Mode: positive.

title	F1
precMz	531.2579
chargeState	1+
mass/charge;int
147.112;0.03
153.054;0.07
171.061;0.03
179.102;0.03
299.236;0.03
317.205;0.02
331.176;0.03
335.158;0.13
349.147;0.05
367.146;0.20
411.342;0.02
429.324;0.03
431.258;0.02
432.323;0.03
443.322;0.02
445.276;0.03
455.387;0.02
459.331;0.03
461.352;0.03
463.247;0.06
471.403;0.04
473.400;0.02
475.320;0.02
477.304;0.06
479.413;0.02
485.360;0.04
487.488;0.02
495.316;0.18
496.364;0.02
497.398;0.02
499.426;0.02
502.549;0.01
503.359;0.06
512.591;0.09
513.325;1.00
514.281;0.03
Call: No annotation. Elutes at 277 s.

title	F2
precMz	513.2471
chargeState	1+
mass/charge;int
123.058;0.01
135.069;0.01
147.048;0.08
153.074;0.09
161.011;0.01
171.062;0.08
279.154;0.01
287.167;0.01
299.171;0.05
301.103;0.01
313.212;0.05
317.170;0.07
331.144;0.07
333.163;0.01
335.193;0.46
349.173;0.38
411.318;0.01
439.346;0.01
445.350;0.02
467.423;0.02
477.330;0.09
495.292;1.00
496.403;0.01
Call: Unassigned. Elutes at 278 s.

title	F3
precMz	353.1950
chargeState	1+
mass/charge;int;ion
91.054;0.01;
93.069;0.03;
95.085;0.02;
99.080;0.01;
103.038;0.02;
107.085;0.03;
109.064;0.04;
111.080;0.17;C7H11O+
121.100;0.01;
123.080;0.02;
125.096;0.03;
127.075;0.02;
129.054;0.02;
129.091;0.02;
135.080;0.03;
141.090;0.01;
147.080;1.00;C10H11O+
153.091;0.11;C9H13O2+
165.091;0.12;C10H13O2+ (C9H16O4 lost)
171.101;0.07;C9H15O3+ (C10H14O3 lost)
177.018;0.01;
233.080;0.11;
297.075;0.04;
Call: Ion C19H29O6+, likely [M+H]+ of C19H28O6; structure open. Elutes at 281 s.

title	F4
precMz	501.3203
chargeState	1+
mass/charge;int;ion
95.049;0.13;C6H7O+
95.085;0.11;C7H11+
109.101;0.10;C8H13+
113.059;0.20;C6H9O2+
121.101;0.12;C9H13+
133.101;0.16;C10H13+
147.080;0.14;C10H11O+
195.065;0.22;C10H11O4+
219.101;0.14;C13H15O3+
221.081;0.18;C12H13O4+
233.081;0.23;C13H13O4+
245.117;0.16;C15H17O3+
245.190;0.19;C17H25O+
247.096;0.15;C14H15O4+
255.102;0.17;C16H15O3+
263.127;1.00;C15H19O4+
273.112;0.77;C16H17O4+
275.127;0.18;C16H19O4+
291.122;0.51;C16H19O5+
319.190;0.16;C19H27O4+ (C11H18O2 lost)
329.174;0.12;C20H25O4+ (C10H20O2 lost)
339.195;0.19;C22H27O3+ (C8H18O3 lost)
353.245;0.15;C24H33O2+ (C6H12O4 lost)
371.257;0.20;C24H35O3+ (C6H10O3 lost)
395.257;0.22;C26H35O3+ (C4H10O3 lost)
397.238;0.12;
409.235;0.12;
413.269;0.12;C26H37O4+ (C4H8O2 lost)
437.305;0.16;C29H41O3+ (CH2O2 + H2O lost)
438.372;0.10;
439.374;0.13;
447.289;0.30;C30H39O3+ (3 H2O lost)
455.316;0.21;C29H43O4+ (CH2O2 lost)
465.300;0.70;C30H41O4+ (2 H2O lost)
482.360;0.13;
483.314;0.44;
Call: Composition C30H45O6+; not identified further. Elutes at 286 s.

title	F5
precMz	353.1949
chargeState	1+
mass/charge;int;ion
91.054;0.01;
93.069;0.04;C7H9+
95.085;0.04;C7H11+
103.039;0.02;
107.085;0.04;
109.064;0.03;
109.101;0.03;
111.080;0.16;C7H11O+
119.085;0.01;
121.101;0.04;C9H13+
123.080;0.02;
123.117;0.01;
125.096;0.02;
127.075;0.02;
129.054;0.05;C6H9O3+
129.091;0.02;
131.085;0.01;
135.080;0.03;
135.117;0.02;
145.101;0.01;
147.080;1.00;C10H11O+
149.096;0.01;
149.132;0.01;
153.091;0.10;C9H13O2+
159.116;0.01;
165.091;0.12;C10H13O2+ (C9H16O4 lost)
171.101;0.07;C9H15O3+ (C10H14O3 lost)
177.163;0.03;
219.210;0.01;
233.080;0.15;
243.210;0.04;
253.133;0.02;
261.221;0.05;
279.231;0.02;
297.075;0.03;
317.247;0.02;
Call: Ion C19H29O6+, likely [M+H]+ of C19H28O6; structure open. Elutes at 290 s.

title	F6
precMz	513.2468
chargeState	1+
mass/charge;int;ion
91.054;0.01;
107.085;0.01;
109.065;0.02;
111.080;0.04;C7H11O+
123.080;0.09;C8H11O+
125.096;0.02;
135.080;0.02;
147.080;1.00;C10H11O+
153.091;0.11;C9H13O2+
161.059;0.38;C10H9O2+
163.075;0.01;
165.090;0.02;
171.101;0.04;
179.070;0.02;
269.940;0.01;
Call: Ion C29H37O8+; neutral C29H36O8, RDBE 12; structure open. Elutes at 298 s.

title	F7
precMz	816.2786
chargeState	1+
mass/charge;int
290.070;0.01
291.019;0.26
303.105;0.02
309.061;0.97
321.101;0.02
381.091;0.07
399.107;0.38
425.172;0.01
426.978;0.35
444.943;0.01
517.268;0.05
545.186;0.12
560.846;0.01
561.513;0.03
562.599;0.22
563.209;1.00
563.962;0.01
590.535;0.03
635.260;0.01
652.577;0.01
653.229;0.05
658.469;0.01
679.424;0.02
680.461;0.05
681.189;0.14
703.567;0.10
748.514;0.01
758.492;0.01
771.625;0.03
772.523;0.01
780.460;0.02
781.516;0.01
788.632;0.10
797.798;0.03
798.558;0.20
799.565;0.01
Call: Not annotated. Elutes at 300 s.

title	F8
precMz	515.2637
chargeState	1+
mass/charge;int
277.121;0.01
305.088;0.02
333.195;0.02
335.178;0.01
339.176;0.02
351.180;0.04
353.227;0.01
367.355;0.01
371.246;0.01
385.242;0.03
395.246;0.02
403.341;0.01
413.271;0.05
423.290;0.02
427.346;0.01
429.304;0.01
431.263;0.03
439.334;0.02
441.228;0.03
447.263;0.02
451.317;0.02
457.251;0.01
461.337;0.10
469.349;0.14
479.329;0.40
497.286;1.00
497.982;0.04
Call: No annotation. Elutes at 303 s.

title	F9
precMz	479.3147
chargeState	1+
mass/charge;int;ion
121.101;0.10;C9H13+
133.101;0.06;C10H13+
135.117;0.11;C10H15+
147.117;0.04;C11H15+
149.132;0.05;C11H17+
209.081;0.04;C11H13O4+
273.148;0.04;C17H21O3+
287.127;0.09;C17H19O4+ (C14H24 lost)
289.143;0.06;C17H21O4+ (C14H22 lost)
297.148;0.03;C19H21O3+ (C12H22O lost)
309.257;0.03;C23H33+ (C8H10O4 lost)
313.179;0.05;C20H25O3+ (C11H18O lost)
315.158;0.03;C19H23O4+ (C12H20 lost)
325.179;0.04;C21H25O3+ (C10H18O lost)
325.252;0.10;C23H33O+ (C8H10O3 lost)
327.195;0.03;C21H27O3+ (C10H16O lost)
335.233;0.04;
339.195;0.07;C22H27O3+ (C9H16O lost)
341.209;0.06;C22H29O3+ (C9H14O lost)
343.190;0.06;C21H27O4+ (C10H16 lost)
353.211;0.13;C23H29O3+ (C8H14O lost)
357.205;0.08;C22H29O4+ (C9H14 lost)
369.241;0.08;C24H33O3+ (C7H10O lost)
377.245;0.07;C26H33O2+ (C5H10O2 lost)
391.227;0.03;
393.241;0.06;C26H33O3+ (C5H10O lost)
395.257;0.18;C26H35O3+ (C5H8O lost)
405.242;0.10;C27H33O3+ (C4H10O lost)
411.252;0.04;C26H35O4+ (C5H8 lost)
419.257;0.06;C28H35O3+ (C3H8O lost)
423.253;0.13;C27H35O4+ (C4H8 lost)
433.309;0.03;C30H41O2+ (CH2O2 lost)
443.293;0.05;C31H39O2+ (2 H2O lost)
451.321;0.05;C30H43O3+ (CO lost)
461.305;0.44;C31H41O3+ (H2O lost)
479.315;1.00;C31H43O4+ precursor
Call: Composition C31H43O4+; not identified further. This ion alone may not settle the call. Elutes at 304 s.

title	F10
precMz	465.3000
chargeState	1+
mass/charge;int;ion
109.101;0.12;C8H13+
121.101;0.06;C9H13+
123.117;0.04;C9H15+
133.101;0.07;C10H13+
135.117;0.13;C10H15+
137.132;0.04;C10H17+
147.117;0.03;C11H15+
149.132;0.06;C11H17+
163.111;0.04;C11H15O+
174.127;0.04;
195.065;0.03;C10H11O4+
273.196;0.06;
275.128;0.05;C16H19O4+ (C14H22 lost)
307.241;0.03;C23H31+ (C7H10O4 lost)
311.163;0.03;C20H23O3+ (C10H18O lost)
313.179;0.03;C20H25O3+ (C10H16O lost)
321.197;0.05;
325.179;0.05;C21H25O3+ (C9H16O lost)
325.252;0.07;C23H33O+ (C7H8O3 lost)
327.195;0.04;C21H27O3+ (C9H14O lost)
329.174;0.06;C20H25O4+ (C10H16 lost)
335.236;0.07;C24H31O+ (C6H10O3 lost)
339.194;0.05;C22H27O3+ (C8H14O lost)
343.190;0.11;C21H27O4+ (C9H14 lost)
377.245;0.07;
379.227;0.04;C25H31O3+ (C5H10O lost)
391.226;0.07;C26H31O3+ (C4H10O lost)
395.257;0.13;C26H35O3+ (C4H6O lost)
397.237;0.09;C25H33O4+ (C5H8 lost)
405.242;0.08;C27H33O3+ (C3H8O lost)
409.236;0.08;C26H33O4+ (C4H8 lost)
419.294;0.09;C29H39O2+ (CH2O2 lost)
429.278;0.10;C30H37O2+ (2 H2O lost)
437.305;0.05;C29H41O3+ (CO lost)
447.289;0.56;C30H39O3+ (H2O lost)
465.300;1.00;C30H41O4+ precursor
Call: Composition C30H41O4+; not identified further. Elutes at 312 s.

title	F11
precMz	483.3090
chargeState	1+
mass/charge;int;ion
91.054;0.07;C7H7+
107.085;0.07;C8H11+
109.101;0.47;C8H13+
121.101;0.07;C9H13+
123.117;0.11;C9H15+
131.085;1.00;C10H11+
133.101;0.66;C10H13+
135.117;0.20;C10H15+
147.080;0.25;C10H11O+
225.075;0.07;C11H13O5+
273.111;0.07;C16H17O4+
275.127;0.07;C16H19O4+
311.164;0.07;C20H23O3+ (C10H20O2 lost)
313.179;0.07;C20H25O3+ (C10H18O2 lost)
325.179;0.05;C21H25O3+ (C9H18O2 lost)
327.194;0.06;C21H27O3+ (C9H16O2 lost)
329.174;0.13;C20H25O4+ (C10H18O lost)
339.195;0.06;C22H27O3+ (C8H16O2 lost)
341.174;0.11;C21H25O4+ (C9H18O lost)
343.189;0.05;C21H27O4+ (C9H16O lost)
353.246;0.06;C24H33O2+ (C6H10O3 lost)
377.246;0.11;C26H33O2+ (C4H10O3 lost)
379.226;0.11;C25H31O3+ (C5H12O2 lost)
391.226;0.09;
395.257;0.14;C26H35O3+ (C4H8O2 lost)
397.236;0.18;C25H33O4+ (C5H10O lost)
405.242;0.06;C27H33O3+ (C3H10O2 lost)
409.237;0.10;C26H33O4+ (C4H10O lost)
413.268;0.10;C26H37O4+ (C4H6O lost)
415.246;0.06;C25H35O5+ (C5H8 lost)
419.294;0.06;C29H39O2+ (CH2O2 + H2O lost)
429.279;0.10;C30H37O2+ (3 H2O lost)
437.304;0.07;C29H41O3+ (CH2O2 lost)
447.289;0.62;C30H39O3+ (2 H2O lost)
465.299;0.59;C30H41O4+ (H2O lost)
483.311;0.58;C30H43O5+ precursor
Call: Composition C30H43O5+; not identified further. Elutes at 315 s.

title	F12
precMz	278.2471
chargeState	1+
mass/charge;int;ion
93.069;0.03;
95.085;0.15;C7H11+ (C11H21NO lost)
107.085;0.05;C8H11+ (C10H21NO lost)
109.101;0.14;C8H13+ (C10H19NO lost)
114.091;0.03;
121.101;0.09;C9H13+ (C9H19NO lost)
123.117;0.14;C9H15+ (C9H17NO lost)
128.107;0.05;C7H14NO+ (C11H18 lost)
131.085;0.03;
133.101;0.04;C10H13+ (C8H19NO lost)
135.117;0.11;C10H15+ (C8H17NO lost)
137.132;0.11;C10H17+ (C8H15NO lost)
142.122;0.04;C8H16NO+ (C10H16 lost)
145.101;0.05;C11H13+ (C7H19NO lost)
147.117;0.06;C11H15+ (C7H17NO lost)
149.132;0.13;C11H17+ (C7H15NO lost)
151.148;0.07;C11H19+ (C7H13NO lost)
156.138;0.04;C9H18NO+ (C9H14 lost)
159.117;0.05;
161.132;0.06;C12H17+ (C6H15NO lost)
163.111;0.04;
163.148;0.15;C12H19+ (C6H13NO lost)
165.127;0.03;
170.153;0.03;
173.132;0.07;
177.127;0.04;C12H17O+ (C6H15N lost)
177.163;0.12;C13H21+ (C5H11NO lost)
179.143;0.03;
187.148;0.06;
191.143;0.03;
205.158;0.03;
219.210;0.04;C16H27+ (C2H5NO lost)
233.226;0.07;C17H29+ (CH3NO lost)
243.210;0.43;C18H27+ (H2O + NH3 lost)
261.221;0.94;C18H29O+ (NH3 lost)
278.247;1.00;C18H32NO+ precursor
Call: Composition C18H32NO+; not identified further. Elutes at 318 s.

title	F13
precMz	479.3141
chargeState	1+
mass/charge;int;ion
107.085;0.03;C8H11+
109.101;0.42;C8H13+
111.117;0.10;C8H15+
121.101;0.05;C9H13+
123.117;0.04;C9H15+
133.101;0.04;C10H13+
135.117;0.11;C10H15+
137.132;0.05;C10H17+
149.132;0.04;C11H17+
163.111;0.04;C11H15O+
273.148;0.04;C17H21O3+
325.179;0.05;C21H25O3+ (C10H18O lost)
325.251;0.04;C23H33O+ (C8H10O3 lost)
327.195;0.04;C21H27O3+ (C10H16O lost)
335.236;0.05;C24H31O+ (C7H12O3 lost)
339.194;0.06;C22H27O3+ (C9H16O lost)
341.209;0.05;C22H29O3+ (C9H14O lost)
343.190;0.09;C21H27O4+ (C10H16 lost)
353.214;0.04;
355.188;0.03;
357.205;0.06;C22H29O4+ (C9H14 lost)
371.221;0.05;C23H31O4+ (C8H12 lost)
377.246;0.09;C26H33O2+ (C5H10O2 lost)
393.241;0.03;C26H33O3+ (C5H10O lost)
395.257;0.14;C26H35O3+ (C5H8O lost)
397.237;0.06;C25H33O4+ (C6H10 lost)
405.242;0.07;C27H33O3+ (C4H10O lost)
409.237;0.04;C26H33O4+ (C5H10 lost)
411.253;0.07;C26H35O4+ (C5H8 lost)
419.258;0.05;C28H35O3+ (C3H8O lost)
423.252;0.10;C27H35O4+ (C4H8 lost)
433.309;0.04;C30H41O2+ (CH2O2 lost)
443.294;0.06;C31H39O2+ (2 H2O lost)
451.321;0.04;C30H43O3+ (CO lost)
461.305;0.43;C31H41O3+ (H2O lost)
479.315;1.00;C31H43O4+ precursor
Call: Best ion formula, uncertain: C31H43O4+. This ion alone may not settle the call. Elutes at 323 s.

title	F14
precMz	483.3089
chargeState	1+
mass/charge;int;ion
91.054;0.05;C7H7+
95.085;0.02;
107.085;0.03;
109.101;0.08;C8H13+
111.080;0.02;
119.049;0.02;
123.117;0.04;C9H15+
131.085;1.00;C10H11+
133.101;0.55;C10H13+
135.116;0.07;C10H15+
137.132;0.02;
147.080;0.16;C10H11O+
153.091;0.02;
163.075;0.02;
225.076;0.04;
273.111;0.02;
275.127;0.02;
277.160;0.02;
285.112;0.02;
327.158;0.02;
329.175;0.04;C20H25O4+ (C10H18O lost)
339.193;0.02;
341.174;0.04;C21H25O4+ (C9H18O lost)
347.184;0.02;
377.245;0.03;
379.226;0.03;
391.226;0.02;
395.257;0.06;C26H35O3+ (C4H8O2 lost)
397.236;0.04;C25H33O4+ (C5H10O lost)
409.236;0.04;
415.248;0.02;
429.277;0.02;
437.304;0.02;
447.288;0.10;C30H39O3+ (2 H2O lost)
465.299;0.19;C30H41O4+ (H2O lost)
483.310;0.16;C30H43O5+ precursor
Call: Composition C30H43O5+; not identified further. Elutes at 325 s.

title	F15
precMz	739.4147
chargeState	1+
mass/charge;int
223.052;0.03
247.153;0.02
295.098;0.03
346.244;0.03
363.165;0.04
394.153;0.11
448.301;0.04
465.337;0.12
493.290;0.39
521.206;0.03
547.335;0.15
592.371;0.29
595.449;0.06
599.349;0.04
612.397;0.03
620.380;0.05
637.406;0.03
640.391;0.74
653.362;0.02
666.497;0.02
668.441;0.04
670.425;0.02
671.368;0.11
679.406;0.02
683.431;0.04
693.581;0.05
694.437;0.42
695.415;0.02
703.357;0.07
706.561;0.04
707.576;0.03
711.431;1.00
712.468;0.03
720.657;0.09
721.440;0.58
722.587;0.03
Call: No confident match or formula. Elutes at 331 s.

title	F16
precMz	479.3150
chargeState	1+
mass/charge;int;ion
109.101;0.22;C8H13+
121.101;0.05;C9H13+
123.117;0.03;C9H15+
133.101;0.04;C10H13+
135.117;0.12;C10H15+
137.132;0.04;C10H17+
149.132;0.04;C11H17+
163.112;0.05;C11H15O+
307.241;0.04;C23H31+ (C8H12O4 lost)
309.257;0.04;C23H33+ (C8H10O4 lost)
315.194;0.03;C20H27O3+ (C11H16O lost)
325.179;0.04;C21H25O3+ (C10H18O lost)
325.251;0.06;C23H33O+ (C8H10O3 lost)
327.194;0.04;C21H27O3+ (C10H16O lost)
335.236;0.07;C24H31O+ (C7H12O3 lost)
339.194;0.05;C22H27O3+ (C9H16O lost)
343.190;0.10;C21H27O4+ (C10H16 lost)
357.205;0.05;C22H29O4+ (C9H14 lost)
365.211;0.04;C24H29O3+ (C7H14O lost)
371.221;0.03;C23H31O4+ (C8H12 lost)
377.246;0.09;C26H33O2+ (C5H10O2 lost)
379.225;0.03;C25H31O3+ (C6H12O lost)
391.227;0.03;C26H31O3+ (C5H12O lost)
393.241;0.03;C26H33O3+ (C5H10O lost)
395.257;0.13;C26H35O3+ (C5H8O lost)
397.237;0.04;C25H33O4+ (C6H10 lost)
405.242;0.08;C27H33O3+ (C4H10O lost)
409.237;0.03;C26H33O4+ (C5H10 lost)
411.252;0.09;C26H35O4+ (C5H8 lost)
419.258;0.05;C28H35O3+ (C3H8O lost)
423.252;0.09;C27H35O4+ (C4H8 lost)
433.309;0.12;C30H41O2+ (CH2O2 lost)
443.294;0.08;C31H39O2+ (2 H2O lost)
451.320;0.03;C30H43O3+ (CO lost)
461.305;0.61;C31H41O3+ (H2O lost)
479.315;1.00;C31H43O4+ precursor
Call: Best ion formula, uncertain: C31H43O4+. This ion alone may not settle the call. Elutes at 332 s.

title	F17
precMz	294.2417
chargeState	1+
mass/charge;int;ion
93.069;0.07;C7H9+
95.049;0.04;C6H7O+ (C12H25NO lost)
95.085;0.04;C7H11+ (C11H21NO2 lost)
97.101;0.03;
105.069;0.03;
107.085;0.12;C8H11+ (C10H21NO2 lost)
109.101;0.08;C8H13+ (C10H19NO2 lost)
119.085;0.03;
121.101;0.05;C9H13+ (C9H19NO2 lost)
123.117;0.04;
125.096;0.09;C8H13O+ (C10H19NO lost)
133.101;0.07;C10H13+ (C8H19NO2 lost)
135.080;0.09;C9H11O+ (C9H21NO lost)
135.117;0.09;C10H15+ (C8H17NO2 lost)
142.122;0.08;C8H16NO+ (C10H16O lost)
147.117;0.08;C11H15+ (C7H17NO2 lost)
149.132;0.09;C11H17+ (C7H15NO2 lost)
151.112;0.31;C10H15O+ (C8H17NO lost)
152.107;0.17;C9H14NO+ (C9H18O lost)
153.091;0.13;C9H13O2+ (C9H19N lost)
161.132;0.12;C12H17+ (C6H15NO2 lost)
163.148;0.05;C12H19+ (C6H13NO2 lost)
165.127;0.03;
170.117;0.40;C9H16NO2+ (C9H16 lost)
171.117;0.03;
175.148;0.04;C13H19+ (C5H13NO2 lost)
179.143;0.05;C12H19O+ (C6H13NO lost)
185.132;0.03;
207.138;0.04;
221.154;0.03;
231.210;0.11;C17H27+ (CH5NO2 lost)
241.195;0.08;C18H25+ (2 H2O + NH3 lost)
249.221;0.10;C17H29O+ (CH3NO lost)
259.205;0.13;C18H27O+ (H2O + NH3 lost)
277.216;1.00;C18H29O2+ (NH3 lost)
294.242;0.11;C18H32NO2+ precursor
Call: Composition C18H32NO2+; not identified further. Likely class: Fatty Acyls. Elutes at 333 s.

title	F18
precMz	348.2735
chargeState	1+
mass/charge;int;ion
103.039;1.00;C4H7O3+
104.070;0.13;C4H10NO2+
176.091;0.02;
180.086;0.07;C6H14NO5+ (C12H24 lost)
224.237;0.01;
242.247;0.04;
254.247;0.01;
300.253;0.21;C17H34NO3+ (CH4O2 lost)
330.120;0.01;
330.263;0.01;
348.274;0.98;C18H38NO5+ precursor
Call: Best ion formula, uncertain: C18H38NO5+. Elutes at 334 s.

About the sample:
Source given for the study: soil microbial community
Mass spectrometer: LTQ Orbitrap Velos Pro
Preparation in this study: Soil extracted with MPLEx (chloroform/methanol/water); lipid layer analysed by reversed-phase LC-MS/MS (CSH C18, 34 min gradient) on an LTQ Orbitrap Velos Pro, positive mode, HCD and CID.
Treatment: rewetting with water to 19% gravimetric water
Material: arid grassland soil
Method: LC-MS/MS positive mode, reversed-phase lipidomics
Time: 180 min after wet-up
Study: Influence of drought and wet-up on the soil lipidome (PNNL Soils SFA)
